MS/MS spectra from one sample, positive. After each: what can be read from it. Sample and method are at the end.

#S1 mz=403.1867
# big peaks
403.1870 [precursor] 385.1755 [C21H25N2O5+ loss of H2O]
# mid-size peaks
86.0965 [C5H12N+] 72.0810 [C4H10N+]
# small peaks
185.1285 [C9H17N2O2+] 157.1336 [C8H17N2O+] 325.1551 [C19H21N2O3+ loss of C2H6O3] 176.0701 [C10H10NO2+] 331.1642 [C18H23N2O4+ loss of C3H4O2] 201.1231 [C9H17N2O3+] 70.0652 [C4H8N+] 57.9543
Annotation?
C21H27N2O6+; most likely C21H26N2O6 as [M+H]+. No structure assigned. (p = 0.81). Eluted at 88 s.

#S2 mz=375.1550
# big peaks
375.1547 [precursor] 357.1441 [C19H21N2O5+ loss of H2O]
# mid-size peaks
253.1331 [C16H17N2O+] 86.0965 [C5H12N+] 281.1285 [C17H17N2O2+ loss of C2H6O4] 84.0808 [C5H10N+] 146.0598 [C9H8NO+]
# small peaks
108.0807 [C7H10N+] 152.0708 [C8H10NO2+] 174.0547 [C10H8NO2+] 74.9844 313.1562 159.9800 83.0377
Annotation?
Ion formula probably C19H23N2O6+. (p = 0.74). Eluted at 89 s.
Ranked candidates for C19H22N2O6 [M+H]+: O=C(O)C=C(C(=O)O)C12CCN3CC4=CCOC5CC(=O)NC1C5C4CC32 29%; other 71%

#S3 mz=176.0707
# big peaks
176.0706 [precursor]
# mid-size peaks
130.0651 [C9H8N+ loss of CH2O2] 158.0601 [C10H8NO+ loss of H2O]
# small peaks
148.0755 [C9H10NO+ loss of CO] 161.0834 125.0025 148.0395 [C8H6NO2+ loss of C2H4] 161.0469 120.0807 [C8H10N+ loss of C2O2] 146.0605 120.0885 69.0703 118.0648
Annotation?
C10H10NO2+; most likely C10H9NO2 as [M+H]+. No structure assigned. (p = 0.93). Eluted at 89 s.

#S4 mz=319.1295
# big peaks
211.0866 [C13H11N2O+] 319.1284 [precursor]
# mid-size peaks
301.1175 [C16H17N2O4+ loss of H2O] 241.0974 [C14H13N2O2+ loss of C2H6O3] 247.0867 [C16H11N2O+ loss of H8O4] 265.0972 [C16H13N2O2+ loss of 3 H2O]
# small peaks
182.0839 209.0712 [C13H9N2O+] 156.1016 [C8H14NO2+] 301.1521 210.0775 223.0864 [C14H11N2O+ loss of C2H8O4] 283.1060
Identity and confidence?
C16H19N2O5+; most likely C16H18N2O5 as [M+H]+. No structure assigned. (p = 0.98). Eluted at 91 s.
Ranked candidates for C16H18N2O5 [M+H]+: 1-(1H-perimidin-2-yl)pentane-1,2,3,4,5-pentol, OCC(O)C(O)C(O)C(O)C1=Nc2cccc3cccc(c23)N1 16%; 1-(9H-pyrido[3,4-b]indol-1-yl)pentane-1,2,3,4,5-pentol, OCC(O)C(O)C(O)C(O)c1nccc2c1[nH]c1ccccc12 (in silico) 13%; 1-(1H-benzo[f]benzimidazol-2-yl)pentane-1,2,3,4,5-pentol, OCC(O)C(O)C(O)C(O)c1nc2cc3ccccc3cc2[nH]1 13%; OCc1cc2c([nH]c3ccccc32)c(C(O)C(O)C(O)CO)n1 6%; other 52%

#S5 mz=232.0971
# big peaks
232.0968 [precursor]
# mid-size peaks
142.0652 [C10H8N+ loss of C3H6O3] 159.0679 [C10H9NO+•]
# small peaks
143.0730 [C10H9N+•] 110.0716 160.0755 [C10H10NO+ loss of C3H4O2] 130.0650 [C9H8N+] 130.0863 158.0603 [C10H8NO+ loss of C3H6O2] 214.0863 [C13H12NO2+ loss of H2O] 144.0805 [C10H10N+ loss of C3H4O3] 84.0805 [C5H10N+] 140.1078 85.0282 [C4H5O2+] 141.1275 186.0552 [C11H8NO2+ loss of C2H6O] 214.0485 186.0912 [C12H12NO+ loss of CH2O2]
Identity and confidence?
C13H14NO3+; most likely C13H13NO3 as [M+H]+. No structure assigned. Class: Quinolines and derivatives. (p = 0.88). Eluted at 92 s.

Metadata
Source given for the study: environmental samples
Acquired on: Q Exactive
Method: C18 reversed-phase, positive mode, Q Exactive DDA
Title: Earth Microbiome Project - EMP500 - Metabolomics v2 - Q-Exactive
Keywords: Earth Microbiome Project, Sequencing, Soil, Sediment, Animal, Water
